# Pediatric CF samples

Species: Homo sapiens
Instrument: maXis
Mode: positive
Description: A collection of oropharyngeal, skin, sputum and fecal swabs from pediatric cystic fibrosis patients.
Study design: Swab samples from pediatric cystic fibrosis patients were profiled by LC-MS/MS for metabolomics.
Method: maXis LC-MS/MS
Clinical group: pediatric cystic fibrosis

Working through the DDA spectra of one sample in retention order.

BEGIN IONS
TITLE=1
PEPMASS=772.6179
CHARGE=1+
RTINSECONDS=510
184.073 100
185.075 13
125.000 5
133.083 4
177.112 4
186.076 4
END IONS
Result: Lipid: PC O-36:2 (C44H86NO7P, [M+H]+).
Assigned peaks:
- 184.073 = C5H15NO4P+
- 125.000 = C2H6O4P+

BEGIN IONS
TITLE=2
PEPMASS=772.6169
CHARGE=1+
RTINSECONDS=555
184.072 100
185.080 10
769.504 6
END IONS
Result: Lipid: PC O-36:2 (C44H86NO7P, [M+H]+).
Assigned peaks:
- 185.080 = C9H13O4+
- 184.072 = C9H12O4+•

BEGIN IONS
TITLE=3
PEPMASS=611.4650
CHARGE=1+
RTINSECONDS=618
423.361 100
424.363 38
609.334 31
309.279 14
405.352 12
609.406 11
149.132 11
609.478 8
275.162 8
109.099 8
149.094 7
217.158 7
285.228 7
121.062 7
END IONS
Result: The ion is C39H63O5+.
Assigned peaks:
- 423.361 = C30H47O+ (C9H16O4 lost)
- 405.352 = C30H45+
- 309.279 = C20H37O2+
- 275.162 = C17H23O3+
- 217.158 = C15H21O+
- 149.132 = C11H17+

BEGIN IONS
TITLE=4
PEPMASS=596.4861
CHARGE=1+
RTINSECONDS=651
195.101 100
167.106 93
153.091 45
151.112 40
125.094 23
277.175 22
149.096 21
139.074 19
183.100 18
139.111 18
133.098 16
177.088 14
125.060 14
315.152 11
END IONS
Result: Ion C35H66NO6+, likely [M+NH4]+ of C35H62O6; structure open.
Assigned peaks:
- 195.101 = C11H15O3+
- 167.106 = C10H15O2+
- 153.091 = C9H13O2+
- 151.112 = C10H15O+
- 149.096 = C10H13O+
- 139.111 = C9H15O+
- 139.074 = C8H11O2+
- 125.060 = C7H9O2+
